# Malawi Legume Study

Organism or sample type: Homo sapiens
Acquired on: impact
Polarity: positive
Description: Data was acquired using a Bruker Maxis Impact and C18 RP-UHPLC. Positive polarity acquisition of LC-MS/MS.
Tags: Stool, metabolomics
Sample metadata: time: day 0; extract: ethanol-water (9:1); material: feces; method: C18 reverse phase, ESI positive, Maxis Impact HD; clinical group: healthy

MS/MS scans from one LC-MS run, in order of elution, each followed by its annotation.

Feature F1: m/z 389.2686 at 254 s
353.246 | 100 "C24H33O2+ (loss of 2 H2O)"
389.269 | 94 "C24H37O4+ (precursor)"
371.260 | 51 "C24H35O3+ (loss of H2O)"
335.239 | 42 "C24H31O+ (loss of 3 H2O)"
354.254 | 41
372.263 | 22
197.133 | 13 "C15H17+"
211.148 | 13 "C16H19+"
271.171 | 12 "C18H23O2+"
245.152 | 12 "C16H21O2+"
317.228 | 11 "C24H29+ (loss of H8O4)"
336.242 | 10
373.266 | 10
195.140 | 10
311.197 | 10
243.173 | 8 "C17H23O+"
145.106 | 8
95.086 | 7 "C7H11+"
285.195 | 6
137.095 | 6 "C9H13O+"
159.120 | 6
355.262 | 6
143.086 | 6 "C11H11+"
199.146 | 6
169.102 | 6 "C13H13+"
175.113 | 6 "C12H15O+"
325.250 | 5
317.200 | 5
Annotation: Composition C24H37O4+; not identified further. Class: Steroids and steroid derivatives.

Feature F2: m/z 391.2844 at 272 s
355.262 | 100 "C24H35O2+ (loss of 2 H2O)"
356.267 | 22
373.275 | 20 "C24H37O3+ (loss of H2O)"
213.162 | 9 "C16H21+"
391.287 | 8 "C24H39O4+ (precursor)"
337.254 | 7 "C24H33O+ (loss of 3 H2O)"
374.275 | 7
161.131 | 6 "C12H17+"
159.118 | 5
133.101 | 5 "C10H13+"
145.101 | 4 "C11H13+"
119.085 | 4
171.118 | 4
207.136 | 3
309.264 | 3
245.150 | 3
227.178 | 3
199.151 | 3
247.168 | 3
175.146 | 3
147.117 | 3
95.085 | 2
231.175 | 2
319.245 | 2
131.088 | 2
157.101 | 2
185.135 | 2
167.109 | 2
Annotation: Composition C24H39O4+; not identified further. Class: Steroids and steroid derivatives.

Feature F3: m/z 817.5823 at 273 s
355.264 | 100 "C24H35O2+"
373.274 | 62 "C24H37O3+"
356.267 | 26
817.583 | 21 "C48H81O10+ (precursor)"
374.276 | 16
799.572 | 7 "C48H79O9+ (loss of H2O)"
245.154 | 4 "C16H21O2+"
800.570 | 4
391.284 | 4
357.269 | 4
213.165 | 4
337.253 | 4
247.169 | 2
375.277 | 2
319.244 | 2
Annotation: Composition C48H81O10+; not identified further. Class: Steroids and steroid derivatives.
Structure candidates for C24H40O5 [2M+H]+, most likely first: cholic acid, CC(CCC(=O)O)C1CCC2C3C(O)CC4CC(O)CCC4(C)C3CC(O)C12C (30%); something else (70%)

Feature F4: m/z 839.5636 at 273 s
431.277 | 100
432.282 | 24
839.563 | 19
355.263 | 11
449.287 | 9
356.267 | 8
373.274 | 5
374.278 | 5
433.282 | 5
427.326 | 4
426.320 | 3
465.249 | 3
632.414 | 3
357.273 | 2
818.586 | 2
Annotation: Composition C48H80NaO10+; not identified further. Class: Steroids and steroid derivatives.

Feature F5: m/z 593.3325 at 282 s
303.170 | 100 "C17H23N2O3+"
180.102 | 93 "C10H14NO2+"
593.335 | 29 "C33H45N4O6+ (precursor)"
304.174 | 20
343.167 | 17 "C19H23N2O4+"
468.245 | 16
181.108 | 10
591.321 | 8
344.168 | 7
164.071 | 6 "C9H10NO2+"
124.076 | 4 "C7H10NO+"
469.253 | 3
345.162 | 3
179.100 | 2
120.081 | 2
303.092 | 2
Annotation: C33H45N4O6+; most likely C33H44N4O6 as [M+H]+. No structure assigned. Class: Tetrapyrroles and derivatives.
Structure candidates for C33H44N4O6 [M+H]+, most likely first: Urobilinogen, CCC1=C(C)C(Cc2[nH]c(Cc3[nH]c(CC4NC(=O)C(C)=C4CC)c(C)c3CCC(=O)O)c(CCC(=O)O)c2C)NC1=O (47%); CCC1=C(C)C(Cc2[nH]c(Cc3[nH]c(CC4NC(=O)C(CC)=C4C)c(C)c3CCC(=O)O)c(CCC(=O)O)c2C)NC1=O (14%); something else (39%)

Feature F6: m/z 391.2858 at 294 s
355.265 | 100 "C24H35O2+ (loss of 2 H2O)"
373.273 | 44 "C24H37O3+ (loss of H2O)"
338.251 | 31
337.251 | 28 "C24H33O+ (loss of 3 H2O)"
356.271 | 18
133.104 | 15
233.155 | 15 "C15H21O2+"
241.161 | 14
135.118 | 14 "C10H15+"
374.274 | 13
195.111 | 13
151.110 | 11
174.135 | 11
187.110 | 11
385.882 | 11
155.065 | 10
256.068 | 10
339.083 | 10
375.285 | 10
192.153 | 9
255.950 | 9
313.216 | 9 "C21H29O2+ (loss of C3H10O2)"
357.078 | 9
167.061 | 9
187.155 | 9
324.934 | 9
258.139 | 8
389.231 | 8
Annotation: Composition C24H39O4+; not identified further. Class: Steroids and steroid derivatives.

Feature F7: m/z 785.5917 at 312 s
357.279 | 100 "C24H37O2+"
358.282 | 25
375.289 | 15 "C24H39O3+"
195.139 | 4
376.296 | 3
149.133 | 3
247.172 | 3
161.133 | 3
339.267 | 3
359.289 | 3
785.593 | 3 "C48H81O8+ (precursor)"
275.201 | 3
215.179 | 3
163.150 | 2
393.302 | 2
175.148 | 2
Annotation: Composition C48H81O8+; not identified further. Class: Steroids and steroid derivatives.
Structure candidates for C24H40O4 [2M+H]+, most likely first: ChenoDeoxyCholic acid, CC(CCC(=O)O)C1CCC2C3C(O)CC4CC(O)CCC4(C)C3CCC12C (30%); Hyodeoxycholic acid, CC(CCC(=O)O)C1CCC2C3CC(O)C4CC(O)CCC4(C)C3CCC12C (6%); something else (64%)

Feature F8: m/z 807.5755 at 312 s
415.281 | 100
416.285 | 23
433.295 | 17
357.279 | 17
434.297 | 9
807.581 | 7 "C48H80NaO8+ (precursor)"
449.257 | 5 "C25H37O7+"
358.270 | 4
805.532 | 4
215.182 | 3
359.280 | 3
414.249 | 3
435.293 | 3
417.293 | 3
422.239 | 2
805.449 | 2
627.892 | 2
384.991 | 2
209.157 | 2
611.424 | 2
248.789 | 2
Annotation: Composition C48H80NaO8+; not identified further. Class: Steroids and steroid derivatives.

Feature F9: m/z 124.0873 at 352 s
124.087 | 100 "C6H10N3+ (precursor)"
83.060 | 5 "C4H7N2+ (loss of C2H3N)"
84.043 | 3
108.067 | 3
Annotation: Composition C6H10N3+; not identified further.

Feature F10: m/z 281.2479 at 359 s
263.238 | 100 "C18H31O+ (loss of H2O)"
97.102 | 76 "C7H13+"
245.226 | 73 "C18H29+ (loss of 2 H2O)"
111.117 | 48 "C8H15+"
133.102 | 39 "C10H13+"
83.086 | 37 "C6H11+"
175.149 | 26
197.155 | 20 "C12H21O2+ (loss of C6H12)"
137.097 | 19 "C9H13O+"
137.131 | 19
281.248 | 19 "C18H33O2+ (precursor)"
246.230 | 19
153.127 | 18 "C10H17O+"
125.133 | 18 "C9H17+"
151.111 | 16 "C10H15O+"
165.127 | 16 "C11H17O+"
109.102 | 16 "C8H13+"
179.180 | 15 "C13H23+"
135.118 | 15 "C10H15+"
147.118 | 14 "C11H15+"
123.118 | 13 "C9H15+"
179.142 | 13 "C12H19O+"
211.171 | 13
165.165 | 13 "C12H21+"
193.159 | 12 "C13H21O+ (loss of C5H12O)"
107.088 | 12
189.164 | 12
98.105 | 11
Annotation: Composition C18H33O2+; not identified further. Class: Fatty Acyls.

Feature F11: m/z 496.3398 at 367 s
496.341 | 100 "C24H51NO7P+ (precursor)"
184.074 | 70
104.108 | 21 "C5H14NO+"
478.330 | 8 "C24H49NO6P+ (loss of H2O)"
124.998 | 6
313.268 | 6
185.078 | 4
481.376 | 3
86.096 | 3
413.150 | 2
479.355 | 2
256.873 | 2
479.333 | 2
454.018 | 2
88.041 | 2
393.261 | 2
223.067 | 2
378.665 | 1
133.086 | 1
Annotation: Lipid: LPC 16:0 (C24H50NO7P, [M+H]+).

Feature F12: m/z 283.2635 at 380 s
265.254 | 100 "C18H33O+ (loss of H2O)"
247.242 | 93 "C18H31+ (loss of 2 H2O)"
135.116 | 72 "C10H15+"
83.086 | 62 "C6H11+"
163.149 | 61
85.100 | 60 "C6H13+"
167.142 | 57 "C11H19O+"
121.100 | 56 "C9H13+"
139.113 | 52 "C9H15O+"
153.128 | 52 "C10H17O+"
107.085 | 49 "C8H11+"
248.246 | 45
283.262 | 42 "C18H35O2+ (precursor)"
149.132 | 41 "C11H17+"
97.066 | 40 "C6H9O+"
81.071 | 38 "C6H9+"
97.102 | 35 "C7H13+"
195.171 | 33
171.137 | 33 "C10H19O2+"
266.257 | 31
177.162 | 30
209.190 | 30 "C14H25O+ (loss of C4H10O)"
95.085 | 27 "C7H11+"
129.091 | 27 "C7H13O2+"
111.080 | 26 "C7H11O+"
111.118 | 26 "C8H15+"
181.160 | 25 "C12H21O+"
123.119 | 24
Annotation: Composition C18H35O2+; not identified further.

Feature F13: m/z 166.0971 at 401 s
166.097 | 100 "C8H12N3O+ (precursor)"
124.088 | 54 "C6H10N3+ (loss of C2H2O)"
84.958 | 16
125.081 | 9
148.089 | 7
80.951 | 5
84.045 | 5 "C4H6NO+ (loss of C4H6N2)"
102.971 | 4
125.986 | 4
144.000 | 4
161.994 | 4
144.973 | 3
Annotation: C8H12N3O+; most likely C8H11N3O as [M+H]+. No structure assigned.
Structure candidates for C8H11N3O [M+H]+, most likely first: N-(4,6-dimethylpyrimidin-2-yl)acetamide, CC(=O)Nc1nc(C)cc(C)n1 (30%); something else (70%)

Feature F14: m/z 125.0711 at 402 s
83.061 | 100 "C4H7N2+ (loss of C2H2O)"
107.061 | 51 "C6H7N2+ (loss of H2O)"
84.045 | 47 "C4H6NO+ (loss of C2H3N)"
120.985 | 45
80.057 | 43
Annotation: Composition C6H9N2O+; not identified further.

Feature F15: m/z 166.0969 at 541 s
166.097 | 100 "C8H12N3O+ (precursor)"
124.086 | 52 "C6H10N3+ (loss of C2H2O)"
148.087 | 4 "C8H10N3+ (loss of H2O)"
125.082 | 4
83.056 | 3
126.089 | 2
136.097 | 2
81.038 | 2
148.113 | 1
123.092 | 1
151.011 | 1
126.067 | 1
84.032 | 1
148.053 | 1
Annotation: C8H12N3O+; most likely C8H11N3O as [M+H]+. No structure assigned.

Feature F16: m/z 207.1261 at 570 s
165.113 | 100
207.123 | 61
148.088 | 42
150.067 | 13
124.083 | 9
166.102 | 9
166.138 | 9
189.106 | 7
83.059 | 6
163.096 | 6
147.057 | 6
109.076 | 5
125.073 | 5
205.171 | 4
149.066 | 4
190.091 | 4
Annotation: Unassigned.

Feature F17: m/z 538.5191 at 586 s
520.509 | 100 "C34H66NO2+ (loss of H2O)"
264.268 | 87 "C18H34N+"
521.515 | 23
265.271 | 19
282.279 | 15 "C18H36NO+"
252.270 | 13 "C17H34N+"
502.498 | 11 "C34H64NO+ (loss of 2 H2O)"
283.276 | 4
490.495 | 3
522.502 | 3
522.531 | 3
257.267 | 2
284.299 | 2
90.979 | 2
325.997 | 2
Annotation: Lipid: Cer 18:1;O2/16:0 (C34H67NO3, [M+H]+).
